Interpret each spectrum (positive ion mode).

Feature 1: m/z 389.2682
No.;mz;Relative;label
1;71.086;15;C5H11+
2;81.070;10;C6H9+
3;95.086;12;C7H11+
4;105.070;12;C8H9+
5;107.086;14;C8H11+
6;109.101;12;C8H13+
7;114.091;27;
8;131.118;25;
9;133.101;14;C10H13+
10;145.101;48;C11H13+
11;147.117;64;C11H15+
12;149.023;75;C8H5O3+
13;159.117;12;C12H15+
14;161.132;14;C12H17+
15;175.148;10;C13H19+
16;199.148;13;C15H19+
17;213.164;14;C16H21+
18;307.242;14;C23H31+
19;309.257;57;C23H33+
20;325.252;100;C23H33O+
21;326.256;27;
22;335.237;10;C24H31O+
23;337.252;14;
24;353.247;28;C24H33O2+
25;355.263;44;
26;371.258;52;C24H35O3+
27;372.261;16;
28;373.274;21;
-> The ion is C24H37O4+. Retention 4.8 min.

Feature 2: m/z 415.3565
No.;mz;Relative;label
1;57.070;3;
2;64.978;6;
3;71.086;4;
4;81.070;6;C6H9+
5;83.086;4;
6;83.089;3;
7;90.977;8;
8;95.086;8;C7H11+
9;97.101;4;C7H13+
10;107.085;6;C8H11+
11;109.101;4;C8H13+
12;119.086;58;C9H11+
13;120.048;3;
14;120.089;6;
15;133.101;6;C10H13+
16;135.081;76;C9H11O+
17;136.084;6;
18;145.061;6;
19;149.096;5;C10H13O+
20;151.075;5;C9H11O2+
21;161.096;19;C11H13O+
22;175.112;100;C12H15O+
23;176.115;14;
24;189.128;29;C13H17O+
25;190.131;7;
26;191.107;6;C12H15O2+
27;207.764;4;
28;231.906;4;
-> The ion is C28H47O2+. Retention 5.2 min.

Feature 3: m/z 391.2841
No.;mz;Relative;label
1;71.086;9;
2;81.070;7;C6H9+
3;95.085;8;C7H11+
4;107.085;10;C8H11+
5;109.101;9;C8H13+
6;119.086;7;C9H11+
7;121.101;6;C9H13+
8;133.101;6;C10H13+
9;145.101;50;C11H13+
10;146.105;7;
11;147.117;13;C11H15+
12;149.023;55;
13;149.133;16;C11H17+
14;159.117;6;C12H15+
15;161.132;7;C12H17+
16;199.148;12;C15H19+
17;201.164;11;C15H21+
18;213.164;11;C16H21+
19;215.179;14;C16H23+
20;309.258;100;C23H33+
21;310.261;29;
22;319.242;8;C24H31+
23;337.253;23;C24H33O+
24;338.256;6;
25;355.263;55;C24H35O2+
26;356.266;16;
27;373.274;30;C24H37O3+
28;374.277;8;
-> C24H38O4, seen as [M+H]+. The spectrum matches 12-Ketolithocholic acid, CC(CCC(=O)O)C1CCC2C3CCC4CC(O)CCC4(C)C3CC(=O)C12C (MSI level 2). Retention 4.8 min.

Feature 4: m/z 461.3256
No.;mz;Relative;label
1;69.070;7;C5H9+
2;81.070;12;C6H9+
3;93.070;7;C7H9+
4;95.086;13;C7H11+
5;107.086;9;C8H11+
6;109.101;22;C8H13+
7;119.086;10;C9H11+
8;121.101;16;C9H13+
9;123.117;8;C9H15+
10;133.102;8;C10H13+
11;135.117;14;C10H15+
12;147.117;7;C11H15+
13;149.096;15;C10H13O+
14;151.075;100;C9H11O2+
15;152.079;11;
16;153.128;7;C10H17O+
17;165.091;78;C10H13O2+
18;166.094;10;
19;175.112;8;C12H15O+
20;177.091;6;C11H13O2+
21;189.164;14;C14H21+
22;191.107;17;C12H15O2+
23;203.107;9;C13H15O2+
24;205.122;13;C13H17O2+
25;207.175;6;C14H23O+
26;221.117;28;C13H17O3+
27;231.138;7;C15H19O2+
28;443.315;6;C28H43O4+
-> The ion is C28H45O5+. Retention 5.1 min.

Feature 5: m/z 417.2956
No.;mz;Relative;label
1;60.045;10;C2H6NO+
2;69.070;8;C5H9+
3;71.086;6;C5H11+
4;81.070;7;C6H9+
5;83.086;8;C6H11+
6;90.977;13;
7;95.086;9;C7H11+
8;106.050;50;C3H8NO3+
9;109.101;7;C8H13+
10;116.034;10;C4H6NO3+
11;119.086;6;C9H11+
12;135.081;13;C9H11O+
13;145.061;100;C5H9N2O3+
14;146.064;7;
15;163.071;7;C5H11N2O4+
16;165.091;7;C10H13O2+
17;175.112;7;C12H15O+
18;176.115;10;
19;187.071;5;C7H11N2O4+
20;189.128;6;C13H17O+
21;237.221;28;C16H29O+
22;238.225;5;
23;266.248;12;C17H32NO+
24;284.258;8;C17H34NO2+
25;312.253;32;C18H34NO3+
26;313.256;9;
27;381.275;14;C21H37N2O4+
28;399.286;21;C21H39N2O5+
-> Ion C21H41N2O6+, likely [M+H]+ of C21H40N2O6; structure open. Retention 5.2 min.
Candidates for C21H40N2O6 [M+H]+, with the chance of each: CCCCCCCCCCCCCC(O)CC(=O)NCC(=O)NC(CO)C(=O)O (in silico) (15%); CC(C)CCCCCCCCCCC(O)CC(=O)NCC(=O)NC(CO)C(=O)O (in silico) (6%); other (79%)

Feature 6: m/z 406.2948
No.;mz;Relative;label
1;95.085;3;
2;133.101;3;
3;145.101;11;C11H13+
4;147.117;32;C11H15+
5;148.120;4;
6;159.117;2;
7;161.132;6;C12H17+
8;165.127;4;
9;197.133;2;
10;199.148;4;
11;211.148;3;
12;213.164;5;C16H21+
13;229.159;4;
14;243.138;2;
15;307.242;7;C23H31+
16;308.245;2;
17;309.258;4;C23H33+
18;325.252;71;C23H33O+
19;326.256;19;
20;335.237;9;C24H31O+
21;353.247;19;C24H33O2+
22;354.250;6;
23;355.263;2;
24;371.258;100;C24H35O3+
25;372.261;28;
26;373.275;3;
27;389.268;17;C24H37O4+
28;390.271;4;
-> The ion is C24H40NO4+. Retention 4.8 min.

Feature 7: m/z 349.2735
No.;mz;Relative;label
1;66.060;4;
2;71.086;5;C5H11+
3;90.977;17;
4;91.892;6;
5;95.086;7;C7H11+
6;107.085;10;C8H11+
7;109.102;5;C8H13+
8;133.101;5;C10H13+
9;135.080;5;C9H11O+
10;135.117;8;C10H15+
11;149.096;7;C10H13O+
12;151.097;5;
13;159.117;6;C12H15+
14;191.143;6;C13H19O+
15;263.093;7;
16;268.099;8;
17;286.110;8;
18;303.268;29;C21H35O+
19;309.251;14;
20;331.263;100;C22H35O2+
21;332.266;19;
22;349.273;10;C22H37O3+ (precursor)
-> The ion is C22H37O3+. Retention 5.1 min.

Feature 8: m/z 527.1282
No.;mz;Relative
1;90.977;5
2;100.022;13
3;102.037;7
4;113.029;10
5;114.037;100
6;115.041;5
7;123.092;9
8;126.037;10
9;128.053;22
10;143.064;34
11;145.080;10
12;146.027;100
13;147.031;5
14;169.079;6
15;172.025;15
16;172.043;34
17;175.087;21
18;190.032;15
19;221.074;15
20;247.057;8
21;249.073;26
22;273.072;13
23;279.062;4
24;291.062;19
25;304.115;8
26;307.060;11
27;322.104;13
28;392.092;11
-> Not annotated. Retention 4.8 min.

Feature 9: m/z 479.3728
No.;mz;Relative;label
1;67.055;4;
2;69.070;11;C5H9+
3;81.070;14;C6H9+
4;85.065;6;C5H9O+
5;93.070;5;C7H9+
6;95.086;15;C7H11+
7;99.080;4;C6H11O+
8;109.101;15;C8H13+
9;121.101;6;C9H13+
10;123.117;6;C9H15+
11;135.117;7;C10H15+
12;149.096;13;C10H13O+
13;149.133;6;C11H17+
14;151.075;5;C9H11O2+
15;153.128;4;C10H17O+
16;159.117;4;
17;161.133;4;
18;165.091;100;C10H13O2+
19;166.094;13;
20;177.091;4;
21;189.128;4;
22;191.107;5;C12H15O2+
23;203.106;4;
24;205.123;16;C13H17O2+
25;404.879;4;
26;425.341;4;
27;436.472;4;
28;443.349;4;
-> Ion C29H51O5+, likely [M+H]+ of C29H50O5; structure open. Retention 5.1 min.
Candidates for C29H50O5 [M+H]+, with the chance of each: Cc1c(C)c2c(c(C)c1O)CCC(C)(CCCC(C)CCCC(C)(O)CCC(O)C(C)(C)O)O2 (30%); Cc1c(C)c2c(c(C)c1O)CCC(C)(CCCC(CO)CCCC(CO)CCCC(C)CO)O2 (12%); CCC(O)C(O)CCC(C)(O)CCCC(C)CCCC1(C)CCc2c(C)c(O)c(C)c(C)c2O1 (6%); other (52%)

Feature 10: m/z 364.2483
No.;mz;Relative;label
1;51.010;5;
2;55.055;5;
3;57.070;8;C4H9+
4;67.055;7;C5H7+
5;67.909;5;
6;81.976;6;
7;89.060;10;
8;90.977;25;
9;95.085;10;C7H11+
10;97.101;9;
11;97.137;7;
12;136.076;100;C8H10NO+
13;137.079;8;
14;145.937;6;
15;147.044;7;C9H7O2+
16;165.055;68;C9H9O3+
17;166.075;9;
18;170.217;9;
19;182.081;98;C9H12NO3+
20;258.890;7;
21;279.723;7;
-> Level 3: C21H33NO4 | [M+H]+ | N-Dodecanoyl-L-Tyrosine or isomer | CCCCCCCCCCCC(=O)NC(Cc1ccc(O)cc1)C(=O)O The spectrum does not place double bonds or branches. Retention 5.2 min.

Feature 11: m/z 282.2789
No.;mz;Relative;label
1;55.055;8;C4H7+
2;56.050;7;C3H6N+
3;57.070;9;C4H9+
4;59.947;4;
5;64.904;4;
6;67.054;4;C5H7+
7;69.070;25;C5H9+
8;81.070;16;C6H9+
9;83.086;22;C6H11+
10;89.060;10;
11;90.977;6;
12;93.070;8;C7H9+
13;95.085;22;C7H11+
14;97.101;13;C7H13+
15;107.085;7;C8H11+
16;109.101;11;C8H13+
17;133.086;8;
18;158.051;6;
19;178.922;5;
20;179.190;5;
21;206.925;5;
22;215.151;5;
23;215.935;6;
24;218.817;6;
25;252.268;7;C17H34N+
26;264.268;14;C18H34N+
27;270.235;5;
28;282.279;100;C18H36NO+ (precursor)
-> The ion is C18H36NO+. Retention 4.9 min.

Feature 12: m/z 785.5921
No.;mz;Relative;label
1;81.070;5;C6H9+
2;95.086;4;C7H11+
3;107.086;4;
4;109.101;3;
5;121.101;4;C9H13+
6;135.117;6;C10H15+
7;147.117;4;C11H15+
8;149.133;6;C11H17+
9;161.133;5;C12H17+
10;163.148;3;
11;175.148;5;C13H19+
12;181.123;3;
13;189.164;3;
14;195.138;5;C12H19O2+
15;201.164;3;
16;203.179;3;
17;215.179;9;C16H23+
18;221.154;6;C14H21O2+
19;229.195;5;C17H25+
20;243.211;5;C18H27+
21;247.169;5;C16H23O2+
22;261.184;3;
23;275.200;4;
24;321.257;6;C24H33+
25;339.268;15;C24H35O+
26;340.272;4;
27;357.279;100;C24H37O2+
28;358.282;26;
-> The ion is C48H81O8+. Retention 5.0 min.
Candidates for C24H40O4 [2M+H]+, with the chance of each: Deoxycholic acid, CC(CCC(=O)O)C1CCC2C3CCC4CC(O)CCC4(C)C3CC(O)C12C (30%); ChenoDeoxyCholic acid, CC(CCC(=O)O)C1CCC2C3C(O)CC4CC(O)CCC4(C)C3CCC12C (13%); Hyodeoxycholic acid, CC(CCC(=O)O)C1CCC2C3CC(O)C4CC(O)CCC4(C)C3CCC12C (5%); CC(CCC(=O)O)C1CCC2C3CCC4CC(O)CCC4(C)C3C(O)CC12C (4%); 1beta,3alpha-Dihydroxy-5beta-cholan-24-oic Acid, CC(CCC(=O)O)C1CCC2C3CCC4CC(O)CC(O)C4(C)C3CCC12C (3%); other (45%)

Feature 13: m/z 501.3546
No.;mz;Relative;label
1;58.895;3;
2;69.070;4;C5H9+
3;75.037;3;
4;81.070;8;C6H9+
5;90.977;12;
6;95.085;5;C7H11+
7;103.953;3;
8;109.101;7;C8H13+
9;119.086;4;C9H11+
10;135.117;4;C10H15+
11;220.935;8;
12;221.905;4;
13;221.916;5;
14;301.899;4;
15;304.329;4;
16;323.255;16;C18H36NaO3+
17;337.271;6;C19H38NaO3+
18;423.272;4;
19;501.354;100;C29H50NaO5+ (precursor)
-> Ion C29H50NaO5+, likely [M+Na]+ of C29H50O5; structure open. Likely class: Prenol lipids. Another ion of the same compound would help confirm this. Retention 5.1 min.

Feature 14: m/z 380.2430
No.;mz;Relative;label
1;57.906;5;
2;81.070;6;C6H9+
3;89.060;8;
4;95.086;10;C7H11+
5;99.080;7;C6H11O+
6;109.101;8;C8H13+
7;123.884;5;
8;125.157;5;
9;127.159;5;
10;151.097;6;C6H15O4+
11;159.117;6;C12H15+
12;183.033;5;
13;221.117;42;C13H17O3+
14;222.120;6;
15;235.133;40;C14H19O3+
16;247.133;9;C15H19O3+
17;251.122;5;
18;263.034;5;
19;273.321;5;
20;299.201;13;C20H27O2+
21;317.211;100;C20H29O3+
22;318.214;35;
23;350.395;6;
-> Ion C21H34NO5+, likely [M+NH4]+ of C21H30O5; structure open. Retention 4.8 min.

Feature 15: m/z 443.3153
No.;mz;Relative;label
1;69.070;6;C5H9+
2;81.070;14;C6H9+
3;93.070;6;C7H9+
4;95.085;11;C7H11+
5;107.086;8;C8H11+
6;109.101;18;C8H13+
7;119.086;7;C9H11+
8;121.101;12;C9H13+
9;123.117;8;C9H15+
10;133.102;7;C10H13+
11;135.117;11;C10H15+
12;147.117;7;C11H15+
13;149.096;10;C10H13O+
14;151.075;100;C9H11O2+
15;152.079;7;
16;153.127;9;C10H17O+
17;161.132;6;C12H17+
18;165.091;50;C10H13O2+
19;166.094;6;
20;177.091;5;C11H13O2+
21;189.164;14;C14H21+
22;191.107;19;C12H15O2+
23;203.107;5;C13H15O2+
24;205.123;10;C13H17O2+
25;207.174;6;C14H23O+
26;221.117;27;C13H17O3+
27;231.138;6;C15H19O2+
28;443.316;4;C28H43O4+ (precursor)
-> The ion is C28H43O4+. Retention 5.1 min.

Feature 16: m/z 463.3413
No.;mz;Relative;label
1;69.070;13;C5H9+
2;81.070;19;C6H9+
3;83.086;11;C6H11+
4;93.070;10;C7H9+
5;95.086;20;C7H11+
6;109.101;11;C8H13+
7;123.117;12;C9H15+
8;133.101;7;C10H13+
9;137.133;7;C10H17+
10;145.101;8;C11H13+
11;149.096;100;C10H13O+
12;150.100;9;
13;151.076;57;C9H11O2+
14;165.091;14;C10H13O2+
15;175.112;12;C12H15O+
16;177.091;7;C11H13O2+
17;189.127;30;C13H17O+
18;191.107;28;C12H15O2+
19;195.065;8;C10H11O4+
20;205.123;14;C13H17O2+
21;209.081;7;C11H13O4+
22;223.096;9;C12H15O4+
23;237.112;10;C13H17O4+
24;277.141;9;
25;429.336;9;
26;445.331;54;C28H45O4+
27;446.334;12;
28;463.341;10;C28H47O5+ (precursor)
-> Best ion formula, uncertain: C28H47O5+. Retention 5.0 min.

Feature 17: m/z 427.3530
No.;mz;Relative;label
1;67.055;4;C5H7+
2;72.081;19;C4H10N+
3;81.070;16;C6H9+
4;91.892;4;
5;93.070;4;
6;95.085;9;C7H11+
7;109.101;6;C8H13+
8;114.091;100;C6H12NO+
9;115.087;11;C5H11N2O+
10;115.095;4;
11;121.101;5;C9H13+
12;123.117;4;
13;131.118;73;C6H15N2O+
14;133.101;5;C10H13+
15;135.081;7;C9H11O+
16;141.103;5;C7H13N2O+
17;149.096;27;C10H13O+
18;151.076;4;C9H11O2+
19;157.097;13;C7H13N2O2+
20;189.128;12;C13H17O+
21;261.221;4;
22;332.294;7;C22H38NO+
23;350.305;19;C22H40NO2+
24;351.309;4;
25;367.332;6;C22H43N2O2+
26;391.332;8;C24H43N2O2+
27;409.342;35;C24H45N2O3+
28;410.346;11;
-> Ion C24H47N2O4+, likely [M+H]+ of C24H46N2O4; structure open. Retention 4.7 min.

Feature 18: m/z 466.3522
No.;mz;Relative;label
1;81.070;8;C6H9+
2;95.086;10;C7H11+
3;97.101;11;C7H13+
4;109.101;10;C8H13+
5;143.086;18;C11H11+
6;145.101;26;C11H13+
7;157.101;10;C12H13+
8;159.117;9;C12H15+
9;169.101;14;C13H13+
10;171.117;8;C13H15+
11;183.117;7;C14H15+
12;197.133;9;C15H17+
13;223.147;7;C17H19+
14;225.164;14;C17H21+
15;235.169;9;C15H23O2+
16;251.179;14;C19H23+
17;253.195;8;C19H25+
18;269.190;10;
19;287.200;22;
20;295.206;11;
21;313.216;24;
22;377.284;28;C27H37O+
23;378.288;7;
24;395.294;100;C27H39O2+
25;396.298;34;
26;413.305;58;C27H41O3+
27;414.308;19;
28;431.315;13;C27H43O4+
-> Ion C27H48NO5+, likely [M+NH4]+ of C27H44O5; structure open. Retention 4.7 min.
Candidates for C27H44O5 [M+NH4]+, with the chance of each: 3alpha,12alpha-Dihydroxy-7-oxo-5beta-cholestan-26-oic acid, CC(CCCC(C)C1CCC2C3C(=O)CC4CC(O)CCC4(C)C3CC(O)C12C)C(=O)O (15%); CC1(C)CCC(C(C)(O)C2CCC3(O)C4=CCC5CC(O)C(O)CC5(C)C4CCC23C)O1 (4%); other (81%)

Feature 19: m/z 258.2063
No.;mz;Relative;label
1;57.070;20;C4H9+
2;67.055;2;C5H7+
3;80.106;1;
4;81.070;1;
5;83.866;1;
6;86.096;100;C5H12N+
7;87.100;4;
8;91.891;2;
9;95.085;1;
10;109.101;4;C8H13+
11;124.884;1;
12;127.075;1;
13;127.112;7;C8H15O+
14;132.102;77;C6H14NO2+
15;133.106;6;
16;172.224;1;
17;193.882;1;
18;212.201;4;C13H26NO+
19;223.170;1;
20;241.228;1;
-> C14H27NO3, seen as [M+H]+. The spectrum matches Leu-C8:0, N(C(=O)CCCCCCC)C(CC(C)C)C(=O)O (MSI level 2). Regioisomers cannot be ruled out by MS2. Retention 4.6 min.

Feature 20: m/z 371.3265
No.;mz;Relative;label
1;57.070;3;
2;81.070;4;
3;90.977;29;
4;93.070;3;
5;95.086;8;C7H11+
6;100.076;6;C5H10NO+
7;107.086;6;C8H11+
8;109.101;5;C8H13+
9;119.086;4;
10;121.101;3;
11;133.101;3;
12;135.117;5;C10H15+
13;145.101;22;C11H13+
14;147.117;6;C11H15+
15;149.133;9;C11H17+
16;158.964;5;
17;159.117;5;C12H15+
18;161.132;5;C12H17+
19;187.149;3;
20;199.149;5;C15H19+
21;215.180;5;
22;245.154;3;
23;268.263;100;C17H34NO+
24;269.267;20;
25;309.258;28;
26;311.277;3;
27;337.253;7;
28;355.262;10;
-> The ion is C21H43N2O3+. Retention 4.7 min.

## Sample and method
Organism or sample type: Homo sapiens
MS platform: Q Exactive
Preparation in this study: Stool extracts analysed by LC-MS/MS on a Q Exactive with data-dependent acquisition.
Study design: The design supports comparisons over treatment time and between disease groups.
Material: feces
Clinical group: Crohn's disease
Time: week 2
Study: Untargeted Metabolomics Samples UCSD
